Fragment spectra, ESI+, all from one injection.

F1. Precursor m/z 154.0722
strong (>30%): 126.077 154.072 [C5H8N5O+ precursor]
medium (5-30%): 82.040 [C3H4N3+] 109.052 [C4H5N4+] 119.035 [C5H3N4+] 126.055 136.062 [C5H6N5+]
weak (<5%): 55.030 [C2H3N2+] 95.060 99.951
Result: Level 3: C5H7N5O | [M+H]+ | Nc1ncnc(N)c1NC=O or isomer. (Organoheterocyclic compounds > Diazines). RT = 628 s

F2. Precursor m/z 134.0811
strong (>30%): 88.076 [C4H10NO+] 98.060 [C5H8NO+] 116.071 [C5H10NO2+] 134.082 [C5H12NO3+ precursor]
medium (5-30%): 58.065 70.065 [C4H8N+] 72.081 74.060
weak (<5%): 57.057 71.073
Result: [M+H]+ of C5H11NO3. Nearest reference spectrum N-Methylthreonine, CNC(C(=O)O)C(C)O; the fit is partial, so an isomer is as likely. Ambiguous: CCNC(CO)C(=O)O fits too. RT = 654 s

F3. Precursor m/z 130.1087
strong (>30%): 60.056 71.061 [C3H7N2+] 130.109 [C4H12N5+ precursor]
medium (5-30%): 68.025 85.051 88.087 [C3H10N3+] 113.082 [C4H9N4+]
weak (<5%): 56.037 98.128 122.054
Result: Level 4: C4H11N5 | [M+H]+. RT = 675 s

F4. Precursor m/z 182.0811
strong (>30%): 91.054 [C7H7+ benzyl/tropylium] 95.049 [C6H7O+] 119.049 [C8H7O+] 123.044 [C7H7O2+] 136.076 [C8H10NO+ tyrosine immonium] 165.055 [C9H9O3+]
medium (5-30%): 53.039 65.039 [C5H5+] 107.049 [C7H7O+ hydroxybenzyl] 147.045
Result: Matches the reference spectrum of Tyrosine. Formula C9H11NO3, ion [M+H]+, structure NC(Cc1ccc(O)cc1)C(=O)O. RT = 678 s

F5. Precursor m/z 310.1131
strong (>30%): 121.028 [C7H5O2+] 167.033 [C8H7O4+] 197.045 274.092 [C11H16NO7+]
medium (5-30%): 60.044 [C2H6NO+] 65.039 [C5H5+] 96.044 [C5H6NO+] 108.044 [C6H6NO+] 123.044 [C7H7O2+] 179.034 [C9H7O4+]
Result: Level 2: N-acetylneuraminate | C11H19NO9 | [M+H]+ | CC(=O)NC1C(O)CC(O)(C(=O)O)OC1C(O)C(O)CO Alternative with the same formula: Aceneuramic acid (CC(=O)NC(C(O)CC(=O)C(=O)O)C(O)C(O)C(O)CO). RT = 680 s

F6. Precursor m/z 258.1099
strong (>30%): 86.097 [C5H12N+] 104.107 [C5H14NO+] 125.000 [C2H6O4P+]
medium (5-30%): 60.081 [C3H10N+] 71.073 98.984 [H4O4P+] 184.072 [C5H15NO4P+] 213.098 258.110 [C8H21NO6P+ precursor]
weak (<5%): 58.066 [C3H8N+]
Result: Glycero-3-phosphocholine, C8H20NO6P, [M+H]+, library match (level 2). SMILES C[N+](C)(C)CCOP(=O)([O-])OCC(O)CO. RT = 696 s

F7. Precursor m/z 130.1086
strong (>30%): 60.056 71.061 [C3H7N2+] 85.051 130.109 [C4H12N5+ precursor]
medium (5-30%): 68.024 88.087 [C3H10N3+] 113.082 [C4H9N4+]
weak (<5%): 68.967
Result: Formula C4H11N5 ([M+H]+), rings plus double bonds: 2. No structure assigned. RT = 705 s

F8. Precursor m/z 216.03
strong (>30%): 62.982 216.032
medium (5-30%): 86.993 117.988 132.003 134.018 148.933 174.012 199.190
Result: Not annotated. RT = 727 s

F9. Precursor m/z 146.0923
strong (>30%): 86.060 [C4H8NO+] 87.044 [C4H7O2+] 146.092 [C5H12N3O2+ precursor]
medium (5-30%): 60.056 69.034 [C4H5O+] 104.070 [C4H10NO2+] 111.055 [C5H7N2O+] 128.082 [C5H10N3O+]
weak (<5%): 81.033 111.044
Result: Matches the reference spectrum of 4-guanidinobutanoic acid. Formula C5H11N3O2, ion [M+H]+, structure N=C(N)NCCCC(=O)O. RT = 756 s

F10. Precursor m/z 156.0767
strong (>30%): 110.072 [C5H8N3+ histidine immonium]
medium (5-30%): 56.050 [C3H6N+] 82.053 83.060 [C4H7N2+] 93.045 [C5H5N2+] 95.060 [C5H7N2+] 130.109 132.077 156.076 [C6H10N3O2+ precursor]
weak (<5%): 81.045 [C4H5N2+]
Result: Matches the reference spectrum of histidine. Formula C6H9N3O2, ion [M+H]+, structure NC(Cc1c[nH]cn1)C(=O)O. RT = 761 s

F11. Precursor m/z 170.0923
strong (>30%): 96.068 124.087 [C6H10N3+] 170.093 [C7H12N3O2+ precursor]
medium (5-30%): 56.050 [C3H6N+] 81.045 [C4H5N2+] 83.060 [C4H7N2+] 95.060 [C5H7N2+] 97.076 [C5H9N2+] 109.076 [C6H9N2+] 128.953
Result: Putatively 3-methylhistidine (C7H11N3O2, [M+H]+): Cn1cncc1CC(N)C(=O)O Could also be alpha-Methylhistidine (CC(N)(Cc1c[nH]cn1)C(=O)O). RT = 763 s

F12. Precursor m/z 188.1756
strong (>30%): 72.081 [C4H10N+] 100.076 [C5H10NO+] 171.150 [C9H19N2O+] 188.177 [C9H22N3O+ precursor]
medium (5-30%): 58.065 [C3H8N+] 64.928 84.081 [C5H10N+] 114.091 [C6H12NO+] 117.102 [C5H13N2O+] 123.965
Result: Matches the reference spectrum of N1-Acetylspermidine. Formula C9H21N3O, ion [M+H]+, structure CC(=O)NCCCNCCCCN. Compound class: Organic acids and derivatives > Carboximidic acids and derivatives. RT = 764 s

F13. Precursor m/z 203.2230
strong (>30%): 84.081 [C5H10N+] 112.112 129.138 [C7H17N2+]
medium (5-30%): 58.065 [C3H8N+] 70.065 [C4H8N+] 128.953 203.222 [C10H27N4+ precursor]
weak (<5%): 72.080 [C4H10N+] 100.075 162.024
Result: Neutral formula C10H26N4 ([M+H]+); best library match Spermine, SMILES NCCCNCCCCNCCCN. Compound class: Organic nitrogen compounds > Organonitrogen compounds. RT = 777 s

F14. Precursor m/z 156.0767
strong (>30%): 110.071 [C5H8N3+ histidine immonium]
medium (5-30%): 56.050 [C3H6N+] 82.053 83.060 [C4H7N2+] 93.045 [C5H5N2+] 95.060 [C5H7N2+] 156.076 [C6H10N3O2+ precursor]
weak (<5%): 68.050 [C4H6N+] 81.045 [C4H5N2+]
Result: [M+H]+ of histidine (C6H9N3O2); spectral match. NC(Cc1c[nH]cn1)C(=O)O. RT = 792 s

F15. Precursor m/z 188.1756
strong (>30%): 72.081 [C4H10N+] 100.076 [C5H10NO+] 171.149 [C9H19N2O+] 188.177 [C9H22N3O+ precursor]
medium (5-30%): 58.065 [C3H8N+] 64.927 84.081 [C5H10N+] 114.091 [C6H12NO+] 117.103 [C5H13N2O+] 123.965
Result: Neutral formula C9H21N3O ([M+H]+); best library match N1-Acetylspermidine, SMILES CC(=O)NCCCNCCCCN. RT = 812 s

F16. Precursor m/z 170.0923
strong (>30%): 96.068 124.087 [C6H10N3+] 170.093 [C7H12N3O2+ precursor]
medium (5-30%): 68.050 [C4H6N+] 81.045 [C4H5N2+] 83.060 [C4H7N2+] 95.060 [C5H7N2+] 97.076 [C5H9N2+] 109.076 [C6H9N2+] 128.953
Result: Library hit: 3-methylhistidine; C7H11N3O2; [M+H]+; c1(CC(N)C(=O)O)cncn1C. Alternative with the same formula: alpha-Methylhistidine (CC(N)(Cc1c[nH]cn1)C(=O)O). RT = 842 s

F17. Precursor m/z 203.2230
strong (>30%): 84.081 [C5H10N+] 112.112 129.139 [C7H17N2+]
medium (5-30%): 58.065 [C3H8N+] 70.065 [C4H8N+] 72.080 [C4H10N+] 203.223 [C10H27N4+ precursor]
weak (<5%): 53.981
Result: Level 2: Spermine | C10H26N4 | [M+H]+ | C(CCNCCCN)CNCCCN. RT = 936 s

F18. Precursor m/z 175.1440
strong (>30%): 84.081 [C5H10N+] 130.087 [C6H12NO2+] 175.145 [C8H19N2O2+ precursor]
medium (5-30%): 56.050 [C3H6N+] 67.054 [C5H7+] 130.123 [C7H16NO+]
weak (<5%): 70.065 85.065 [C5H9O+]
Result: [M+H]+, C8H18N2O2, CN(C)CCCCC(N)C(=O)O, N6,N6-Dimethyllysine [level 2]. (Organic acids and derivatives > Carboxylic acids and derivatives). RT = 952 s

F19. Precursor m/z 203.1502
strong (>30%): 70.065 [C4H8N+] 71.060 [C3H7N2+] 203.149 [C8H19N4O2+ precursor]
medium (5-30%): 88.087 [C3H10N3+] 116.070 [C5H10NO2+] 133.098 [C5H13N2O2+] 158.129 [C7H16N3O+] 172.107 [C7H14N3O2+]
weak (<5%): 72.080 [C4H10N+] 115.087 [C5H11N2O+]
Result: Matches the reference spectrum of Symmetric dimethylarginine. Formula C8H18N4O2, ion [M+H]+, structure CN=C(NC)NCCCC(N)C(=O)O. Class: Carboxylic acids and derivatives. RT = 958 s

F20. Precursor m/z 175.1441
strong (>30%): 84.081 [C5H10N+] 175.145 [C8H19N2O2+ precursor]
medium (5-30%): 56.050 [C3H6N+] 67.055 [C5H7+] 70.065 116.071 130.087 [C6H12NO2+] 130.122 [C7H16NO+]
weak (<5%): 60.081 85.064 [C5H9O+]
Result: [M+H]+, C8H18N2O2, C(N)(CCCCN(C)C)C(=O)O, N6,N6-Dimethyllysine [level 2]. RT = 983 s

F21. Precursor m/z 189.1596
strong (>30%): 84.081 [C5H10N+] 130.087 [C6H12NO2+] 189.160 [C9H21N2O2+ precursor]
medium (5-30%): 56.050 [C3H6N+] 60.081 [C3H10N+ protonated trimethylamine] 67.055 [C5H7+] 111.116 145.134
weak (<5%): 74.096 114.066
Result: Neutral formula C9H20N2O2 ([M+H]+); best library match Nepsilon,nepsilon,nepsilon-trimethyllysine, SMILES C[N+](C)(C)CCCCC(N)C(=O)[O-]. RT = 986 s

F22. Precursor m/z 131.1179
strong (>30%): 72.080 [C4H10N+] 114.091 [C6H12NO+]
medium (5-30%): 72.044 [C3H6NO+] 131.117 [C6H15N2O+ precursor]
weak (<5%): 55.055 [C4H7+] 60.045 [C2H6NO+] 62.929 98.940 107.951 121.965
Result: [M+H]+, C6H14N2O, CC(=O)NCCCCN, N-acetylputrescine [level 2]. (Carboximidic acids and derivatives). RT = 998 s

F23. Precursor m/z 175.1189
strong (>30%): 70.065 [C4H8N+] 175.119 [C6H15N4O2+ precursor]
medium (5-30%): 60.056 116.070 [C5H10NO2+] 130.098 [C5H12N3O+] 158.092 [C6H12N3O2+]
weak (<5%): 71.049 [C4H7O+] 72.080 [C4H10N+] 84.081 112.087 [C5H10N3+]
Result: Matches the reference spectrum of Arginine. Formula C6H14N4O2, ion [M+H]+, structure N=C(N)NCCCC(N)C(=O)O. RT = 1154 s

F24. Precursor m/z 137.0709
strong (>30%): 94.065 [C6H8N+] 137.072 [C7H9N2O+ precursor]
medium (5-30%): 96.044 [C5H6NO+] 110.060 [C6H8NO+]
weak (<5%): 65.039 [C5H5+] 78.034 [C5H4N+] 92.050 [C6H6N+] 93.057 111.116 114.066
Result: [M]+, C7H9N2O, C[n+]1cccc(C(N)=O)c1, 1-Methylnicotinamide [level 2]. RT = 1321 s

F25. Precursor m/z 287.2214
strong (>30%): 69.070 [C5H9+] 111.116 [C8H15+]
medium (5-30%): 53.002 55.055 [C4H7+]
weak (<5%): 71.049 [C4H7O+] 83.085 [C6H11+] 138.969 176.194 199.169 266.176
Result: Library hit: 2,2,4-Trimethyl-1,3-pentadienol diisobutyrate; C16H30O4; [M+H]+; CC(C)C(=O)OCC(C)(C)C(OC(=O)C(C)C)C(C)C. Belongs to Carboxylic acids and derivatives. RT = 1350 s

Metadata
Organism: Homo sapiens
Instrument: Q Exactive
Material: urine
Extract: chloroform/methanol/water (1:3:1)
Clinical group: resistant hypertension patients
Smoking: NonSmoker
Method: pHILIC, Q Exactive, positive mode MS/MS
Data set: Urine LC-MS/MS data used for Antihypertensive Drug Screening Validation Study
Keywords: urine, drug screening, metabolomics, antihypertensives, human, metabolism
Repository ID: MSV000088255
